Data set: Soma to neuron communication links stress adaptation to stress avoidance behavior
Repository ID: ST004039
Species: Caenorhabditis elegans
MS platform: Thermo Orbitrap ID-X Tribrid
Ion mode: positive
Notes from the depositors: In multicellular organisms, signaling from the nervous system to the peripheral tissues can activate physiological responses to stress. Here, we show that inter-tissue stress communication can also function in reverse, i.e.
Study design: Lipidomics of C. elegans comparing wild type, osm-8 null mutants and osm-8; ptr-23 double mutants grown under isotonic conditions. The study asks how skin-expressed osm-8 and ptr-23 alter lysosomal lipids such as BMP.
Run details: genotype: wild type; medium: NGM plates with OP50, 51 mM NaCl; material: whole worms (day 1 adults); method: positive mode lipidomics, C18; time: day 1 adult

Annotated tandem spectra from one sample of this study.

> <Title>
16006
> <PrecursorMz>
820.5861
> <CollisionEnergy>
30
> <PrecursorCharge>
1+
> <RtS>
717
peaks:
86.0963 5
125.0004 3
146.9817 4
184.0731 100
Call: C47H83NO8P+; most likely C47H82NO8P as [M+H]+. No structure assigned. Class: Glycerophospholipids.
Peaks: 184.0731 C5H15NO4P+; 86.0963 C5H12N+

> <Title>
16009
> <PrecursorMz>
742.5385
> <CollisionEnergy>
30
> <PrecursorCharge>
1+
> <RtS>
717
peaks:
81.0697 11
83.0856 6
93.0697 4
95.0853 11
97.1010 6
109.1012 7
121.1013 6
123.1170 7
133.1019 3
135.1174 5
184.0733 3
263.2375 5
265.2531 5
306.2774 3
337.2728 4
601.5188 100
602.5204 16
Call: PE 36:3, C41H76NO8P, [M+H]+; phosphatidylethanolamine by its class-specific fragments.
Peaks: 601.5188 C39H69O4+; 265.2531 C18H33O+; 263.2375 C18H31O+; 135.1174 C10H15+; 123.1170 C9H15+; 121.1013 C9H13+; 109.1012 C8H13+; 97.1010 C7H13+; 95.0853 C7H11+; 83.0856 C6H11+; 81.0697 C6H9+

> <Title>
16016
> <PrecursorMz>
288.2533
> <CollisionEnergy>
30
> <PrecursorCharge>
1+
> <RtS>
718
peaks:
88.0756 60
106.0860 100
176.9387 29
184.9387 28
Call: C16H34NO3+; most likely C16H33NO3 as [M+H]+. No structure assigned.
Peaks: 106.0860 C4H12NO2+; 88.0756 C4H10NO+
Structure candidates for C16H33NO3 [M+H]+, most likely first: Lauryl diethanolamide, CCCCCCCCCCCC(=O)N(CCO)CCO: 0.32; not listed: 0.68

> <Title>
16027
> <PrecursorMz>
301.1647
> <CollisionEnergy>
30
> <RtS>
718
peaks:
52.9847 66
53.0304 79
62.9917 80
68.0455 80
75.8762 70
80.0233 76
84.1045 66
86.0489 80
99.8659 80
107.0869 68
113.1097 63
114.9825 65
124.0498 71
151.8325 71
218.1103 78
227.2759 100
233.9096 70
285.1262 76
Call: No confident match or formula.

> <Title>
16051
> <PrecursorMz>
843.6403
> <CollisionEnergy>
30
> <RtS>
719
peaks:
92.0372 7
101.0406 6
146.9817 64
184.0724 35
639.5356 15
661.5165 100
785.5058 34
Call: Unknown.

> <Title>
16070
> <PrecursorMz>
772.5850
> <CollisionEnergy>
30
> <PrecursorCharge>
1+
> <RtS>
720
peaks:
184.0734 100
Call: C43H83NO8P+; most likely C43H82NO8P as [M+H]+. No structure assigned. Class: Glycerophospholipids.
Peaks: 184.0734 C5H15NO4P+

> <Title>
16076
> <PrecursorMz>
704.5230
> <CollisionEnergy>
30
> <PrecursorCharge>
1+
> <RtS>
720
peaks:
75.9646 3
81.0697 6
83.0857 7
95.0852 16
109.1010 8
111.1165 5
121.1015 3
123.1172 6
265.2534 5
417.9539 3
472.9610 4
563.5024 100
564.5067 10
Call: Level 3: PE 33:1 | C38H74NO8P | [M+H]+.
Peaks: 563.5024 C36H67O4+; 123.1172 C9H15+; 111.1165 C8H15+; 109.1010 C8H13+; 95.0852 C7H11+; 83.0857 C6H11+; 81.0697 C6H9+

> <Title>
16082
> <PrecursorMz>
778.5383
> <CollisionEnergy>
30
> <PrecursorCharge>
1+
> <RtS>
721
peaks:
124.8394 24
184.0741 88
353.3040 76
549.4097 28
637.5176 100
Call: Composition C44H77NO8P+; not identified further. Class: Glycerophospholipids.
Peaks: 637.5176 C42H69O4+; 353.3040 C22H41O3+

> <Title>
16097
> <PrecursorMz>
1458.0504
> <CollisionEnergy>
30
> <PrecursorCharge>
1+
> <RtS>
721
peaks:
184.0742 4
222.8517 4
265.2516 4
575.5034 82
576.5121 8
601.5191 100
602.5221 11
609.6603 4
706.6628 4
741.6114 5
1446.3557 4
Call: No annotation.

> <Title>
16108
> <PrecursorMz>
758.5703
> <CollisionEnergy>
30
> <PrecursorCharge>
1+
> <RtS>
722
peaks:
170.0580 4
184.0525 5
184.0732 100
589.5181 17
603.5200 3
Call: [M+H]+ of PC 34:2, C42H80NO8P (rule-based lipid annotation).
Peaks: 589.5181 C38H69O4+; 184.0732 C5H15NO4P+

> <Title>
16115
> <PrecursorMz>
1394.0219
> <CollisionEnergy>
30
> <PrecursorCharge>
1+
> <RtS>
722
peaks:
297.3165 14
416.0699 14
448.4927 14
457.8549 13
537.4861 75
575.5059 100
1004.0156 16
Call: Unassigned.

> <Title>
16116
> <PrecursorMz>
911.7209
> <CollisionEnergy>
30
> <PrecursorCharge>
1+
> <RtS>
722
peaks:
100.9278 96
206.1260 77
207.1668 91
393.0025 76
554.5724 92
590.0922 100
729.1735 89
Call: No confident match or formula.

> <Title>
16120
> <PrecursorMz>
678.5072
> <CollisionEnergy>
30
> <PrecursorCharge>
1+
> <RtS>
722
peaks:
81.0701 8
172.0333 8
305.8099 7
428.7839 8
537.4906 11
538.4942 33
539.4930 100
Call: Composition C36H73NO8P+; not identified further. Class: Glycerophospholipids.
Peaks: 81.0701 C6H9+

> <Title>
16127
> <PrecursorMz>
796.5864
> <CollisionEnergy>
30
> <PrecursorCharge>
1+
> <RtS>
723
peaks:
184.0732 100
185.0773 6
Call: Composition C45H83NO8P+; not identified further. Class: Glycerophospholipids.
Peaks: 184.0732 C5H15NO4P+

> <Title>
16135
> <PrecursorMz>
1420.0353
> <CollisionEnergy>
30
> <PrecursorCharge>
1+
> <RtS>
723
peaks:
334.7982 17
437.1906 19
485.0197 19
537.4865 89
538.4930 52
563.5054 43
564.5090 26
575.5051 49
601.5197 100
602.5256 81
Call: Unassigned.

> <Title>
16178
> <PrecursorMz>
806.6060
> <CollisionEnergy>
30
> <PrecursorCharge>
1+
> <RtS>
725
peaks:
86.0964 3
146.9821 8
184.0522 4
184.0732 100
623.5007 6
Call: C47H85NO7P+; most likely C47H84NO7P as [M+H]+. No structure assigned. Class: Glycerophospholipids.
Peaks: 184.0732 C5H15NO4P+

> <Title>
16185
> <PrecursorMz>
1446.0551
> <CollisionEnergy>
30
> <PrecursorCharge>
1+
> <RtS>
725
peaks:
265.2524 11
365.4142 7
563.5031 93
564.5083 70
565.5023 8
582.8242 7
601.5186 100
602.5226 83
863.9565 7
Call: Unassigned.

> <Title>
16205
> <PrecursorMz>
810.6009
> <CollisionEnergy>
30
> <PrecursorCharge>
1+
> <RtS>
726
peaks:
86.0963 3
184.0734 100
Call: C46H85NO8P+; most likely C46H84NO8P as [M+H]+. No structure assigned. Class: Glycerophospholipids.
Peaks: 184.0734 C5H15NO4P+

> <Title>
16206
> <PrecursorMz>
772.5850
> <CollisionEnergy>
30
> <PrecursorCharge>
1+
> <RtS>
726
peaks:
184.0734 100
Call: C43H83NO8P+; most likely C43H82NO8P as [M+H]+. No structure assigned. Class: Glycerophospholipids.
Peaks: 184.0734 C5H15NO4P+

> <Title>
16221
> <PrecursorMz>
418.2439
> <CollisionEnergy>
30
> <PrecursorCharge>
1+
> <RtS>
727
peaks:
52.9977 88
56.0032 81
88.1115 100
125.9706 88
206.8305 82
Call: No confident match or formula.

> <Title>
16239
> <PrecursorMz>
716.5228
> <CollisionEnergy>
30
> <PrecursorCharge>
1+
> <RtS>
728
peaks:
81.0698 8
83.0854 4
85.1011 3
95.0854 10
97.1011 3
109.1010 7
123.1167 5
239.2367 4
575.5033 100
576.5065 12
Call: Fragments are those of a phosphatidylethanolamine. Mass fits PE 34:2, C39H74NO8P, as [M+H]+. Only the total of carbons and double bonds is known.
Peaks: 575.5033 C37H67O4+; 123.1167 C9H15+; 109.1010 C8H13+; 95.0854 C7H11+; 81.0698 C6H9+

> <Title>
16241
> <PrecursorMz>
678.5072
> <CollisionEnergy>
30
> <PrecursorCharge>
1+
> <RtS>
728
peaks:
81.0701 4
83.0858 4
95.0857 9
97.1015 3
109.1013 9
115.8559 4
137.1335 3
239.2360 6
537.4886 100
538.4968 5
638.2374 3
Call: Level 3: PE 31:0 | C36H72NO8P | [M+H]+.
Peaks: 239.2360 C16H31O+; 109.1013 C8H13+; 95.0857 C7H11+; 81.0701 C6H9+

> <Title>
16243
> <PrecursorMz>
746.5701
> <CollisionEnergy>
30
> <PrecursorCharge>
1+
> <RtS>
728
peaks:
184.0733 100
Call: C41H81NO8P+; most likely C41H80NO8P as [M+H]+. No structure assigned. Class: Glycerophospholipids.
Peaks: 184.0733 C5H15NO4P+

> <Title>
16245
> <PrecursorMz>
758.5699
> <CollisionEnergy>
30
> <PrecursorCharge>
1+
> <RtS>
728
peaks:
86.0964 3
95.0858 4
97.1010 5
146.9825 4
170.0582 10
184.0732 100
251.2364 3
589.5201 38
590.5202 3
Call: C42H81NO8P+; most likely C42H80NO8P as [M+H]+. No structure assigned. Class: Glycerophospholipids.
Peaks: 184.0732 C5H15NO4P+; 170.0582 C4H13NO4P+; 97.1010 C7H13+
Structure candidates for C42H80NO8P [M+H]+, most likely first: PE-NMe2(20:2(11Z,14Z)/15:0), CCCCCC=CCC=CCCCCCCCCCC(=O)OCC(COP(=O)(O)OCCN(C)C)OC(=O)CCCCCCCCCCCCCC: 0.28; PE-NMe2(15:0/20:2(11Z,14Z)), CCCCCC=CCC=CCCCCCCCCCC(=O)OC(COC(=O)CCCCCCCCCCCCCC)COP(=O)(O)OCCN(C)C: 0.24; not listed: 0.48

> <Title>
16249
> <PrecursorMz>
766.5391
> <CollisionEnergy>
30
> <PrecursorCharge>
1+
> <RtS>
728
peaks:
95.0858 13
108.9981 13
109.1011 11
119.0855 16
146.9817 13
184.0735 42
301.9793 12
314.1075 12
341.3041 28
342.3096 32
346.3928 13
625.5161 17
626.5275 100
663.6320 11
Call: Composition C43H77NO8P+; not identified further. Class: Glycerophospholipids.
Peaks: 626.5275 C37H73NO4P+; 341.3041 C21H41O3+; 184.0735 C5H15NO4P+; 119.0855 C9H11+; 109.1011 C8H13+; 95.0858 C7H11+

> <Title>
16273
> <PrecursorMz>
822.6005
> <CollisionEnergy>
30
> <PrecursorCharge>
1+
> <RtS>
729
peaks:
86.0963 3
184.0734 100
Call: Best ion formula, uncertain: C47H85NO8P+.
Peaks: 184.0734 C5H15NO4P+

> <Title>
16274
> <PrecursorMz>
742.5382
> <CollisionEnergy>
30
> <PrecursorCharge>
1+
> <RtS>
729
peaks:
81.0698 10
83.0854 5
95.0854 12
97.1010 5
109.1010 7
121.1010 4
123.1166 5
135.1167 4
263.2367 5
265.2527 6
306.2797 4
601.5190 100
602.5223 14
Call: [M+H]+ of PE 36:3, C41H76NO8P (rule-based lipid annotation).
Peaks: 601.5190 C39H69O4+; 265.2527 C18H33O+; 263.2367 C18H31O+; 123.1166 C9H15+; 121.1010 C9H13+; 109.1010 C8H13+; 97.1010 C7H13+; 95.0854 C7H11+; 83.0854 C6H11+; 81.0698 C6H9+

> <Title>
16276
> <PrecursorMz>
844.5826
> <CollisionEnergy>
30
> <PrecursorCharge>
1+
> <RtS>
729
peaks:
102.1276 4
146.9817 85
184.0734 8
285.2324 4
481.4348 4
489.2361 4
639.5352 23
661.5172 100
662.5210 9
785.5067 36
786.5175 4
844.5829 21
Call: C47H84NNaO8P+; most likely C47H84NO8P as [M+Na]+. No structure assigned. Class: Glycerophospholipids.
Peaks: 844.5829 C47H84NNaO8P+ (precursor); 785.5067 C44H75NaO8P+; 639.5352 C42H71O4+; 489.2361 C25H39NaO6P+; 146.9817 C2H5NaO4P+

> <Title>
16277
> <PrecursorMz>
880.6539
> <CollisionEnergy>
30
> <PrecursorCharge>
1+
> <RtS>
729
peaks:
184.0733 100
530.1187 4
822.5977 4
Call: Unassigned.
